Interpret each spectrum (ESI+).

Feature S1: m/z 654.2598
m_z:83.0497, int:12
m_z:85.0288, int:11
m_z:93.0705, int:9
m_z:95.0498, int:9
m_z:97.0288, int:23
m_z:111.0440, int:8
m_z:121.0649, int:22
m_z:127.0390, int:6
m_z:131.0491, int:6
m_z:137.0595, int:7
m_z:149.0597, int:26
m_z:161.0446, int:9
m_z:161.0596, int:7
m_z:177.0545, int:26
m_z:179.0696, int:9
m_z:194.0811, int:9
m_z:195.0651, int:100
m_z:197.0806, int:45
Likely formula C27H40O17 ([M+NH4]+, ion C27H44NO17+). Likely class: Organooxygen compounds. tR 262 s.
Assigned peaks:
- 83.0497: C5H7O+
- 85.0288: C4H5O2+
- 93.0705: C7H9+
- 95.0498: C6H7O+
- 97.0288: C5H5O2+
- 111.0440: C6H7O2+
- 121.0649: C8H9O+
- 127.0390: C6H7O3+
- 131.0491: C9H7O+
- 137.0595: C8H9O2+
- 149.0597: C9H9O2+
- 161.0446: C6H9O5+
- 161.0596: C10H9O2+
- 177.0545: C10H9O3+
- 179.0696: C10H11O3+
- 194.0811: C10H12NO3+
- 195.0651: C10H11O4+
- 197.0806: C10H13O4+

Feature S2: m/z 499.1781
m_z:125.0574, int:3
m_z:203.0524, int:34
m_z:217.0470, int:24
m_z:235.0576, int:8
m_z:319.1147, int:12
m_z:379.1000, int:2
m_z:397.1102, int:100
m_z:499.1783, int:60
Ion formula C21H32NaO12+; adduct and structure open. Likely class: Prenol lipids. tR 274 s.
Assigned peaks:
- 203.0524: C6H12NaO6+
- 217.0470: C10H10NaO4+
- 235.0576: C10H12NaO5+
- 319.1147: C15H20NaO6+
- 397.1102: C16H22NaO10+
- 499.1783: C21H32NaO12+ precursor

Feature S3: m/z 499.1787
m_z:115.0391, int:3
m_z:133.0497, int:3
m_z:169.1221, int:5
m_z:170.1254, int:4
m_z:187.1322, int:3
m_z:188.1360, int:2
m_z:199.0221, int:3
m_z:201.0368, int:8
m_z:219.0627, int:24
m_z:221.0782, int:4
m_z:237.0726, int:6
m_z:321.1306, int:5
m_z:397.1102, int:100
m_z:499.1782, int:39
Likely formula C21H32O12 ([M+Na]+, ion C21H32NaO12+). Likely class: Prenol lipids. tR 264 s.
Assigned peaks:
- 169.1221: C10H17O2+
- 201.0368: C6H10NaO6+
- 219.0627: C10H12NaO4+
- 221.0782: C10H14NaO4+
- 237.0726: C10H14NaO5+
- 321.1306: C15H22NaO6+
- 397.1102: C16H22NaO10+
- 499.1782: C21H32NaO12+ precursor
Candidates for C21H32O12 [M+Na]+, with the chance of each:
- 8% CC(C)CC(=O)OC1OC=C(COC2OC(CO)C(O)C(=O)C2O)C2CC(O)C(O)(CO)C12 (in silico)
- 3% Kanokoside A, CC(C)CC(=O)OC1OC=C(COC2OC(CO)C(O)C(O)C2O)C2C3OC3C(O)(CO)C12
- 89% not listed

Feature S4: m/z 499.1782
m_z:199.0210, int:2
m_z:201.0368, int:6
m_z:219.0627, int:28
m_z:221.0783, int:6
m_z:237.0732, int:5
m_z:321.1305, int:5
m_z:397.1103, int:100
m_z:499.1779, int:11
Likely formula C21H32O12 ([M+Na]+, ion C21H32NaO12+). Likely class: Prenol lipids. tR 269 s.
Assigned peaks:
- 201.0368: C6H10NaO6+
- 219.0627: C10H12NaO4+
- 221.0783: C10H14NaO4+
- 237.0732: C10H14NaO5+
- 321.1305: C15H22NaO6+
- 397.1103: C16H22NaO10+
- 499.1779: C21H32NaO12+ precursor
Candidates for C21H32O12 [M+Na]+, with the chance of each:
- 8% CC(C)CC(=O)OC1OC=C(COC2OC(CO)C(O)C(=O)C2O)C2CC(O)C(O)(CO)C12 (in silico)
- 3% Kanokoside A, CC(C)CC(=O)OC1OC=C(COC2OC(CO)C(O)C(O)C2O)C2C3OC3C(O)(CO)C12
- 89% not listed

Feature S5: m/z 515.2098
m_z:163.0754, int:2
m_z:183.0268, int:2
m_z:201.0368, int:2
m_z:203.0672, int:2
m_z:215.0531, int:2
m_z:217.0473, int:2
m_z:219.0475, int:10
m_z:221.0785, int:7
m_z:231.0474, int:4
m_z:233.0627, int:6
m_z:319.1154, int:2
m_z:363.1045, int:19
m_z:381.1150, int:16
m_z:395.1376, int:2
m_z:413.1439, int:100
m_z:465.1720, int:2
Likely formula C22H36O12 ([M+Na]+, ion C22H36NaO12+). tR 275 s.
Assigned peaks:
- 219.0475: C6H12NaO7+
- 221.0785: C10H14NaO4+
- 233.0627: C7H14NaO7+
- 381.1150: C16H22NaO9+

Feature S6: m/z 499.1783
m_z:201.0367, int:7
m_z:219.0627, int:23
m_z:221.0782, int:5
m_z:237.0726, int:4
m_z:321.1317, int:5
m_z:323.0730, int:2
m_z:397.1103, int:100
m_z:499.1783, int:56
Likely formula C21H32O12 ([M+Na]+, ion C21H32NaO12+). Likely class: Prenol lipids. tR 265 s.
Assigned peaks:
- 201.0367: C6H10NaO6+
- 219.0627: C10H12NaO4+
- 221.0782: C10H14NaO4+
- 237.0726: C10H14NaO5+
- 321.1317: C15H22NaO6+
- 397.1103: C16H22NaO10+
- 499.1783: C21H32NaO12+ precursor
Candidates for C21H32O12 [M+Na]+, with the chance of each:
- 8% CC(C)CC(=O)OC1OC=C(COC2OC(CO)C(O)C(=O)C2O)C2CC(O)C(O)(CO)C12 (in silico)
- 3% Kanokoside A, CC(C)CC(=O)OC1OC=C(COC2OC(CO)C(O)C(O)C2O)C2C3OC3C(O)(CO)C12
- 89% not listed

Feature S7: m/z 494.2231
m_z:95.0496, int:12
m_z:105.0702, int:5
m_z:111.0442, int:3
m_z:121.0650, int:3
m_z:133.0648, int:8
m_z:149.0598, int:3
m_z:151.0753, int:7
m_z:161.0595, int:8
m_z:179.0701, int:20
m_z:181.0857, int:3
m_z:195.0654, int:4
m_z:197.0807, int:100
Likely formula C21H32O12 ([M+NH4]+, ion C21H36NO12+). Likely class: Prenol lipids. tR 268 s.
Assigned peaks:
- 95.0496: C6H7O+
- 105.0702: C8H9+
- 133.0648: C9H9O+
- 151.0753: C9H11O2+
- 161.0595: C10H9O2+
- 179.0701: C10H11O3+
- 197.0807: C10H13O4+

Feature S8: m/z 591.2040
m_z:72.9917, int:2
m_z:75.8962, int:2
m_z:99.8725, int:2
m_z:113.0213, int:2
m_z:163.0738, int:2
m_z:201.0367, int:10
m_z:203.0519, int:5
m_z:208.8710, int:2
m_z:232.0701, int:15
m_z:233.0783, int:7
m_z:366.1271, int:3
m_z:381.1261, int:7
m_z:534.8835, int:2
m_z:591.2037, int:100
Likely formula C27H36O13 ([M+Na]+, ion C27H36NaO13+). tR 269 s.
Assigned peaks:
- 72.9917: C2HO3+
- 113.0213: C3H6NaO3+
- 163.0738: C8H12NaO2+
- 201.0367: C6H10NaO6+
- 203.0519: C6H12NaO6+
- 232.0701: C11H13NaO4+•
- 233.0783: C11H14NaO4+
- 366.1271: C16H23NaO8+•
- 591.2037: C27H36NaO13+ precursor
Candidates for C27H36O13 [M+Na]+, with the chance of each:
- 46% Guaiacylglycerol beta-sinapyl ether 7-O-glucoside, COc1cc(C(OC2OC(CO)C(O)C(O)C2O)C(CO)Oc2c(OC)cc(C=CCO)cc2OC)ccc1O
- 13% COc1cc(C=CCO)ccc1OC(CO)C(OC1OC(CO)C(O)C(O)C1O)c1cc(OC)c(O)c(OC)c1
- 6% Citrusin B, COc1cc(C(O)C(CO)Oc2c(OC)cc(C=CCO)cc2OC)ccc1OC1OC(CO)C(O)C(O)C1O
- 35% not listed

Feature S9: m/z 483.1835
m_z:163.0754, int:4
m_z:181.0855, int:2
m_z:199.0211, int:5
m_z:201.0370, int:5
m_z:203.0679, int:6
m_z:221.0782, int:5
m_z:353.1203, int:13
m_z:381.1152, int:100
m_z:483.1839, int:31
Likely formula C21H32O11 ([M+Na]+, ion C21H32NaO11+). Likely class: Prenol lipids. tR 275 s.
Assigned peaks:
- 199.0211: C6H8NaO6+
- 201.0370: C6H10NaO6+
- 203.0679: C10H12NaO3+
- 221.0782: C10H14NaO4+
- 353.1203: C15H22NaO8+
- 381.1152: C16H22NaO9+
- 483.1839: C21H32NaO11+ precursor
Candidates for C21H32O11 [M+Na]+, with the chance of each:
- 8% CC(C)CC(=O)OC1OC=C(COC2OC(CO)C(O)C(=O)C2O)C2CC(O)C(C)(O)C12 (in silico)
- 4% CC(C)CC(=O)OC1OC=C(COC2OC(CO)C(O)C(=O)C2O)C2CC(O)C(CO)C12 (in silico)
- 4% CC(C)CC(=O)OC1OC=C(COC2OC(CO)C(O)C(=O)C2O)C2CCC(O)(CO)C12 (in silico)
- 84% not listed

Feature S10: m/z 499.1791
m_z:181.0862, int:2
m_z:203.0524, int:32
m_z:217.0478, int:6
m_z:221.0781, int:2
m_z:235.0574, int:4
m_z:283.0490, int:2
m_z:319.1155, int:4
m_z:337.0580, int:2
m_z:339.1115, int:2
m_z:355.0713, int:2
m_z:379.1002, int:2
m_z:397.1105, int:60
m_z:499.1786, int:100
Ion formula C21H32NaO12+; adduct and structure open. Likely class: Prenol lipids. tR 277 s.
Assigned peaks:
- 203.0524: C6H12NaO6+
- 217.0478: C10H10NaO4+
- 235.0574: C10H12NaO5+
- 319.1155: C15H20NaO6+
- 397.1105: C16H22NaO10+
- 499.1786: C21H32NaO12+ precursor

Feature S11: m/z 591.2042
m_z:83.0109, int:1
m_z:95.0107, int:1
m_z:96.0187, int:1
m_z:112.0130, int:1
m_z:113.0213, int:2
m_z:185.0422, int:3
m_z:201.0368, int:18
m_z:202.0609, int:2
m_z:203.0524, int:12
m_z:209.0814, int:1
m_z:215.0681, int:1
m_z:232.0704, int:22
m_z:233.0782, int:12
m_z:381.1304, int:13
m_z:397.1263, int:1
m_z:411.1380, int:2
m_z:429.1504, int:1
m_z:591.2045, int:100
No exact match. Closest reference: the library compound, COc1ccc(C(OC2OC(CO)C(O)C(O)C2O)C(CO)Oc2ccc(C=CCO)cc2OC)cc1O ([M+Na]+ 561.1942), shifted by +30.0106 (+CH2O). Ion C27H36NaO13+, neutral C27H36O13. The formula is firmer than the structure. tR 267 s.
Assigned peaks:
- 113.0213: C3H6NaO3+
- 185.0422: C6H10NaO5+
- 201.0368: C6H10NaO6+
- 203.0524: C6H12NaO6+
- 209.0814: C11H13O4+
- 232.0704: C11H13NaO4+•
- 381.1304: C20H22NaO6+
- 591.2045: C27H36NaO13+ precursor

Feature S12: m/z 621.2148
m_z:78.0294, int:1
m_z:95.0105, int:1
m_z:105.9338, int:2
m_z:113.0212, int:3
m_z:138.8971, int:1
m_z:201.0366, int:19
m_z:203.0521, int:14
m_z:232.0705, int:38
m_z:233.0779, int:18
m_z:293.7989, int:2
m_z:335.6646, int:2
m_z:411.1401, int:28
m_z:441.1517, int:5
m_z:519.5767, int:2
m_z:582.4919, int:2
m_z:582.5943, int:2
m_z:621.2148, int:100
Likely formula C28H38O14 ([M+Na]+, ion C28H38NaO14+). tR 263 s.
Assigned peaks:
- 113.0212: C3H6NaO3+
- 201.0366: C6H10NaO6+
- 203.0521: C6H12NaO6+
- 232.0705: C11H13NaO4+•
- 233.0779: C11H14NaO4+
- 411.1401: C21H24NaO7+
- 441.1517: C22H26NaO8+
- 621.2148: C28H38NaO14+ precursor
Candidates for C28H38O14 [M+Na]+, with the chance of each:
- 49% COc1cc(C(OC2OC(CO)C(O)C(O)C2O)C(CO)Oc2c(OC)cc(C=CCO)cc2OC)cc(OC)c1O
- 10% COc1cc(C(O)C(COC2OC(CO)C(O)C(O)C2O)Oc2c(OC)cc(CC=CO)cc2OC)cc(OC)c1O
- 4% COc1cc(C(O)C(COC2C(O)OC(CO)C(O)C2O)Oc2c(OC)cc(C=CCO)cc2OC)cc(OC)c1O
- 37% not listed

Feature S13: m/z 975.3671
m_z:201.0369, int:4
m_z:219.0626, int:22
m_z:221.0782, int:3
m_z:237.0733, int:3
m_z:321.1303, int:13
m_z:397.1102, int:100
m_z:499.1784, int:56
Ion formula C42H64NaO24+; adduct and structure open. Likely class: Prenol lipids. tR 267 s.
Assigned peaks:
- 219.0626: C10H12NaO4+
- 321.1303: C15H22NaO6+
- 397.1102: C16H22NaO10+
- 499.1784: C21H32NaO12+

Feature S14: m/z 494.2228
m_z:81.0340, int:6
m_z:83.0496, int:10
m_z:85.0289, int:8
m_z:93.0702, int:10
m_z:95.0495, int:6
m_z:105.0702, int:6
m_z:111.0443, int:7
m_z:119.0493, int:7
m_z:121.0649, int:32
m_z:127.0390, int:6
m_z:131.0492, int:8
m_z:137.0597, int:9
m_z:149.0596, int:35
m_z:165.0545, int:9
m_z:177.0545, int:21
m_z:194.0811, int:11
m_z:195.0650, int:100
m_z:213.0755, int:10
Likely formula C21H32O12 ([M+NH4]+, ion C21H36NO12+). Likely class: Organooxygen compounds. tR 273 s.
Assigned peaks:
- 81.0340: C5H5O+
- 83.0496: C5H7O+
- 85.0289: C4H5O2+
- 93.0702: C7H9+
- 95.0495: C6H7O+
- 105.0702: C8H9+
- 111.0443: C6H7O2+
- 119.0493: C8H7O+
- 121.0649: C8H9O+
- 127.0390: C6H7O3+
- 131.0492: C9H7O+
- 137.0597: C8H9O2+
- 149.0596: C9H9O2+
- 165.0545: C9H9O3+
- 177.0545: C10H9O3+
- 194.0811: C10H12NO3+
- 195.0650: C10H11O4+
- 213.0755: C10H13O5+

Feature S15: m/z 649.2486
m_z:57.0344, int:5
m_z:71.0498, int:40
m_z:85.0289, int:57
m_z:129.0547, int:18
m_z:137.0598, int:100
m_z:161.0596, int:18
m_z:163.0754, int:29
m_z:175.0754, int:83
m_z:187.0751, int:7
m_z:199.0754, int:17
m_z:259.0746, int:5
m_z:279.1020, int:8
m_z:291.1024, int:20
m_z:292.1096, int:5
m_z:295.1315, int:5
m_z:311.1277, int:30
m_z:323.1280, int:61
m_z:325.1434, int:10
Ion formula C32H41O14+; adduct and structure open. tR 276 s.
Assigned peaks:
- 57.0344: C3H5O+
- 71.0498: C4H7O+
- 85.0289: C4H5O2+
- 129.0547: C6H9O3+
- 137.0598: C8H9O2+
- 161.0596: C10H9O2+
- 163.0754: C10H11O2+
- 175.0754: C11H11O2+
- 187.0751: C12H11O2+
- 199.0754: C13H11O2+
- 259.0746: C18H11O2+
- 279.1020: C18H15O3+
- 291.1024: C19H15O3+
- 311.1277: C19H19O4+
- 323.1280: C20H19O4+
- 325.1434: C20H21O4+

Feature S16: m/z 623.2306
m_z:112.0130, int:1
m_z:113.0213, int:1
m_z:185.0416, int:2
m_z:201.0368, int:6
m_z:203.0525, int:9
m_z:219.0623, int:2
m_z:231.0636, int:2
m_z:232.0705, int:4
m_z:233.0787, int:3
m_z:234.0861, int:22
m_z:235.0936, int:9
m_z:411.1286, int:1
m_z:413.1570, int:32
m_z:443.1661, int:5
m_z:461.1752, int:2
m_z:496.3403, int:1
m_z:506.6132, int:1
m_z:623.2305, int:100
Likely formula C28H40O14 ([M+Na]+, ion C28H40NaO14+). Likely class: Lignan glycosides. tR 266 s.
Assigned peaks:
- 185.0416: C6H10NaO5+
- 201.0368: C6H10NaO6+
- 203.0525: C6H12NaO6+
- 219.0623: C10H12NaO4+
- 231.0636: C11H12NaO4+
- 232.0705: C11H13NaO4+•
- 233.0787: C11H14NaO4+
- 234.0861: C11H15NaO4+•
- 235.0936: C11H16NaO4+
- 413.1570: C21H26NaO7+
- 443.1661: C22H28NaO8+
- 623.2305: C28H40NaO14+ precursor
Candidates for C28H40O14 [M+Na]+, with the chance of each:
- 19% COc1cc(C(OC2OC(CO)C(O)C(O)C2O)C(CO)Oc2c(OC)cc(CCCO)cc2OC)cc(OC)c1O (in silico)
- 81% not listed

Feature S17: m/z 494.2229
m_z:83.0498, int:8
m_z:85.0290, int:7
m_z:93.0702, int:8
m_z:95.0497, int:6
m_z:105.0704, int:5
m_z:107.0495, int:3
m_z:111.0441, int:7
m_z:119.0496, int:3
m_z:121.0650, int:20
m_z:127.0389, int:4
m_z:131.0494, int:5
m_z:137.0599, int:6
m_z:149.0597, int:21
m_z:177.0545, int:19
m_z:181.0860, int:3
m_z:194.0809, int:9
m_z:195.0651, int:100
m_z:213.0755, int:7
Likely formula C21H32O12 ([M+NH4]+, ion C21H36NO12+). Likely class: Organooxygen compounds. tR 276 s.
Assigned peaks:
- 83.0498: C5H7O+
- 85.0290: C4H5O2+
- 93.0702: C7H9+
- 95.0497: C6H7O+
- 105.0704: C8H9+
- 111.0441: C6H7O2+
- 121.0650: C8H9O+
- 131.0494: C9H7O+
- 137.0599: C8H9O2+
- 149.0597: C9H9O2+
- 177.0545: C10H9O3+
- 194.0809: C10H12NO3+
- 195.0651: C10H11O4+
- 213.0755: C10H13O5+

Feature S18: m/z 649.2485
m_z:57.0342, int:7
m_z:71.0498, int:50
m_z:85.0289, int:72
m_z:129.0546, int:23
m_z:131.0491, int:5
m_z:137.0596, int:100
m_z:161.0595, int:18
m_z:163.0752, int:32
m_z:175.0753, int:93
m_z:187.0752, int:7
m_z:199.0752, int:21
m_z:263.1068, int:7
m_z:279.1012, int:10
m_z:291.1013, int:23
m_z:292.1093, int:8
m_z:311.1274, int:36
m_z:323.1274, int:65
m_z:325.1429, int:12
Ion formula C32H41O14+; adduct and structure open. tR 274 s.
Assigned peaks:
- 57.0342: C3H5O+
- 71.0498: C4H7O+
- 85.0289: C4H5O2+
- 129.0546: C6H9O3+
- 131.0491: C9H7O+
- 137.0596: C8H9O2+
- 161.0595: C10H9O2+
- 163.0752: C10H11O2+
- 175.0753: C11H11O2+
- 187.0752: C12H11O2+
- 199.0752: C13H11O2+
- 263.1068: C18H15O2+
- 279.1012: C18H15O3+
- 291.1013: C19H15O3+
- 311.1274: C19H19O4+
- 323.1274: C20H19O4+
- 325.1429: C20H21O4+

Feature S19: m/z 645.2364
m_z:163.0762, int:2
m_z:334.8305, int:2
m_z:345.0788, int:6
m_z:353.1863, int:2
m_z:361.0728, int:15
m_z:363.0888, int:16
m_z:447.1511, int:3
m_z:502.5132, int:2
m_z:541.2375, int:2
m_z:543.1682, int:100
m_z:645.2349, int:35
Likely formula C27H42O16 ([M+Na]+, ion C27H42NaO16+). Likely class: Prenol lipids. tR 263 s.
Assigned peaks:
- 345.0788: C12H18NaO10+
- 361.0728: C12H18NaO11+
- 363.0888: C12H20NaO11+
- 543.1682: C22H32NaO14+
- 645.2349: C27H42NaO16+ precursor
Candidates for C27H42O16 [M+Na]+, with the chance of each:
- 12% CC(C)CC(=O)OC1OC=C(COC2OC(COC3OC(CO)C(O)C(O)C3O)C(O)C(O)C2=O)C2CC(O)C(CO)C12 (in silico)
- 4% CC(C)CC(=O)OC1OC=C(COC2OC(CO)C(O)C(=O)C2OC2OC(CO)C(O)C(O)C2O)C2CC(O)C(CO)C12 (in silico)
- 84% not listed

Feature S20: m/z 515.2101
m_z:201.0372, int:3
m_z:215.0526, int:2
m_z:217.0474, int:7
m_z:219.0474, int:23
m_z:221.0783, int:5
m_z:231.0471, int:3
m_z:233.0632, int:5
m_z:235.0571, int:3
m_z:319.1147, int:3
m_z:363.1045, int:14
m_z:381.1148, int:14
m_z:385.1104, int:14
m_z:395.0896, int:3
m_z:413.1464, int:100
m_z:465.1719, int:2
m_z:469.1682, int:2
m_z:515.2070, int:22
Likely formula C22H36O12 ([M+Na]+, ion C22H36NaO12+). tR 277 s.
Assigned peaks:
- 217.0474: C10H10NaO4+
- 219.0474: C6H12NaO7+
- 221.0783: C10H14NaO4+
- 233.0632: C7H14NaO7+
- 381.1148: C16H22NaO9+
- 385.1104: C15H22NaO10+
- 413.1464: C19H25O10+
- 515.2070: C22H36NaO12+ precursor

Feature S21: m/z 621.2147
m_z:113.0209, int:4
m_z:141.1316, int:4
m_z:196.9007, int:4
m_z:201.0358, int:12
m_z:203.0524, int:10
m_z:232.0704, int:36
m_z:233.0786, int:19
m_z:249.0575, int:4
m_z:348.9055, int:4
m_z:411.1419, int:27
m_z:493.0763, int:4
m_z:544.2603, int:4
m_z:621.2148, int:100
Likely formula C28H38O14 ([M+Na]+, ion C28H38NaO14+). tR 265 s.
Assigned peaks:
- 113.0209: C3H6NaO3+
- 203.0524: C6H12NaO6+
- 232.0704: C11H13NaO4+•
- 233.0786: C11H14NaO4+
- 249.0575: C7H14NaO8+
- 411.1419: C21H24NaO7+
- 621.2148: C28H38NaO14+ precursor
Candidates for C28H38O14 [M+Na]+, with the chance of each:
- 49% COc1cc(C(OC2OC(CO)C(O)C(O)C2O)C(CO)Oc2c(OC)cc(C=CCO)cc2OC)cc(OC)c1O
- 10% COc1cc(C(O)C(COC2OC(CO)C(O)C(O)C2O)Oc2c(OC)cc(CC=CO)cc2OC)cc(OC)c1O
- 4% COc1cc(C(O)C(COC2C(O)OC(CO)C(O)C2O)Oc2c(OC)cc(C=CCO)cc2OC)cc(OC)c1O
- 37% not listed

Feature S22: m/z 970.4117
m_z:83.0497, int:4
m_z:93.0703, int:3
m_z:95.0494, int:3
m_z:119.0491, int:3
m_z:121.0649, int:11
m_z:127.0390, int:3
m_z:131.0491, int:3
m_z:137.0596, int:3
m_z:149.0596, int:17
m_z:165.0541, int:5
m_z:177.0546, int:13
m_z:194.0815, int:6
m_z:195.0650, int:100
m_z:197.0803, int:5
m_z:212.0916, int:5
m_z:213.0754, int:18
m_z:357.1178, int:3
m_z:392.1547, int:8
Likely formula C21H32O12 ([2M+NH4]+, ion C42H68NO24+). Likely class: Prenol lipids. Another ion of the same compound would help confirm this. tR 274 s.
Assigned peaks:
- 83.0497: C5H7O+
- 121.0649: C8H9O+
- 149.0596: C9H9O2+
- 165.0541: C9H9O3+
- 177.0546: C10H9O3+
- 194.0815: C10H12NO3+
- 195.0650: C10H11O4+
- 197.0803: C10H13O4+
- 212.0916: C10H14NO4+
- 213.0754: C10H13O5+
- 392.1547: C16H26NO10+

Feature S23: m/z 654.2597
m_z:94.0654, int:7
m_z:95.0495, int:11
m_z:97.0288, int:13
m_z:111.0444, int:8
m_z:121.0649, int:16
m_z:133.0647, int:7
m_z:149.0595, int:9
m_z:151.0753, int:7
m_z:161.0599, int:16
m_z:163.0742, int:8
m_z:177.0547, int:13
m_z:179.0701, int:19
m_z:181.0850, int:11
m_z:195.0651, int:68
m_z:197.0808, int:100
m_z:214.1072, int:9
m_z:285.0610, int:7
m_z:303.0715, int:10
Likely formula C27H40O17 ([M+NH4]+, ion C27H44NO17+). Likely class: Organooxygen compounds. tR 263 s.
Assigned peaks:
- 95.0495: C6H7O+
- 97.0288: C5H5O2+
- 111.0444: C6H7O2+
- 121.0649: C8H9O+
- 133.0647: C9H9O+
- 149.0595: C9H9O2+
- 151.0753: C9H11O2+
- 161.0599: C10H9O2+
- 177.0547: C10H9O3+
- 179.0701: C10H11O3+
- 195.0651: C10H11O4+
- 197.0808: C10H13O4+
- 214.1072: C10H16NO4+
- 285.0610: C12H13O8+
- 303.0715: C12H15O9+

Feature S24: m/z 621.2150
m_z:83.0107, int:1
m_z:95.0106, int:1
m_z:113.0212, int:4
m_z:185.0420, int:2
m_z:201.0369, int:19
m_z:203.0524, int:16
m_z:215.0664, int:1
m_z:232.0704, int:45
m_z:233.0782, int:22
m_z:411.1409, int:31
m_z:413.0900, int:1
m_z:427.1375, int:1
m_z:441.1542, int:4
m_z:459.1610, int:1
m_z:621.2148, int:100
Likely formula C28H38O14 ([M+Na]+, ion C28H38NaO14+). tR 264 s.
Assigned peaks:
- 113.0212: C3H6NaO3+
- 185.0420: C6H10NaO5+
- 201.0369: C6H10NaO6+
- 203.0524: C6H12NaO6+
- 232.0704: C11H13NaO4+•
- 233.0782: C11H14NaO4+
- 411.1409: C21H24NaO7+
- 441.1542: C22H26NaO8+
- 621.2148: C28H38NaO14+ precursor
Candidates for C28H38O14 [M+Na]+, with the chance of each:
- 49% COc1cc(C(OC2OC(CO)C(O)C(O)C2O)C(CO)Oc2c(OC)cc(C=CCO)cc2OC)cc(OC)c1O
- 10% COc1cc(C(O)C(COC2OC(CO)C(O)C(O)C2O)Oc2c(OC)cc(CC=CO)cc2OC)cc(OC)c1O
- 4% COc1cc(C(O)C(COC2C(O)OC(CO)C(O)C2O)Oc2c(OC)cc(C=CCO)cc2OC)cc(OC)c1O
- 37% not listed

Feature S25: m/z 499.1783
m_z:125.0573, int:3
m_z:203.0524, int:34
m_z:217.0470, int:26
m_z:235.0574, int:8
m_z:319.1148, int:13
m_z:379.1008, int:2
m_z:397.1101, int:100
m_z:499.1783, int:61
Ion formula C21H32NaO12+; adduct and structure open. Likely class: Prenol lipids. tR 273 s.
Assigned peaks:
- 203.0524: C6H12NaO6+
- 217.0470: C10H10NaO4+
- 235.0574: C10H12NaO5+
- 319.1148: C15H20NaO6+
- 397.1101: C16H22NaO10+
- 499.1783: C21H32NaO12+ precursor

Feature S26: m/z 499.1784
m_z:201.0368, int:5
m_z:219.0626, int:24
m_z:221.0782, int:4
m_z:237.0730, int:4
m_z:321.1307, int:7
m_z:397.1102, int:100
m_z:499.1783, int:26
Likely formula C21H32O12 ([M+Na]+, ion C21H32NaO12+). Likely class: Prenol lipids. tR 266 s.
Assigned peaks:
- 201.0368: C6H10NaO6+
- 219.0626: C10H12NaO4+
- 221.0782: C10H14NaO4+
- 237.0730: C10H14NaO5+
- 321.1307: C15H22NaO6+
- 397.1102: C16H22NaO10+
- 499.1783: C21H32NaO12+ precursor
Candidates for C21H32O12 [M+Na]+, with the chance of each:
- 8% CC(C)CC(=O)OC1OC=C(COC2OC(CO)C(O)C(=O)C2O)C2CC(O)C(O)(CO)C12 (in silico)
- 3% Kanokoside A, CC(C)CC(=O)OC1OC=C(COC2OC(CO)C(O)C(O)C2O)C2C3OC3C(O)(CO)C12
- 89% not listed

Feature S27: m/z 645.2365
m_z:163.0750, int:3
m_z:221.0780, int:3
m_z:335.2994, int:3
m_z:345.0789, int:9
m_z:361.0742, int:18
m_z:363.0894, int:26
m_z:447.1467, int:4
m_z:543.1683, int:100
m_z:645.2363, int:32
Likely formula C27H42O16 ([M+Na]+, ion C27H42NaO16+). Likely class: Prenol lipids. tR 262 s.
Assigned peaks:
- 345.0789: C12H18NaO10+
- 361.0742: C12H18NaO11+
- 363.0894: C12H20NaO11+
- 447.1467: C17H28NaO12+
- 543.1683: C22H32NaO14+
- 645.2363: C27H42NaO16+ precursor
Candidates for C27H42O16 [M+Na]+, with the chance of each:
- 12% CC(C)CC(=O)OC1OC=C(COC2OC(COC3OC(CO)C(O)C(O)C3O)C(O)C(O)C2=O)C2CC(O)C(CO)C12 (in silico)
- 4% CC(C)CC(=O)OC1OC=C(COC2OC(CO)C(O)C(=O)C2OC2OC(CO)C(O)C(O)C2O)C2CC(O)C(CO)C12 (in silico)
- 84% not listed

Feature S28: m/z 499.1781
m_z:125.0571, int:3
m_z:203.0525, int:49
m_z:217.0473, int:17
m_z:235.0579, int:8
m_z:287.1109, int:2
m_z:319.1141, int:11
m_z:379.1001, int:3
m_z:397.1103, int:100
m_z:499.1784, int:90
Ion formula C21H32NaO12+; adduct and structure open. Likely class: Prenol lipids. tR 275 s.
Assigned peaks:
- 203.0525: C6H12NaO6+
- 217.0473: C10H10NaO4+
- 235.0579: C10H12NaO5+
- 319.1141: C15H20NaO6+
- 397.1103: C16H22NaO10+
- 499.1784: C21H32NaO12+ precursor

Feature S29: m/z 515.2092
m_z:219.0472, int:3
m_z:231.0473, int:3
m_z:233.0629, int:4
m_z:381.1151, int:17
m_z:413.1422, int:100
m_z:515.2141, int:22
Likely formula C22H36O12 ([M+Na]+, ion C22H36NaO12+). tR 278 s.
Assigned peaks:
- 381.1151: C16H22NaO9+
- 413.1422: C17H26NaO10+
- 515.2141: C22H36NaO12+ precursor

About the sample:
Sample origin: Valeriana officinalis
Instrument: Orbitrap Fusion
Material: stem
Setting: botanical garden, adult live plants
Dataset: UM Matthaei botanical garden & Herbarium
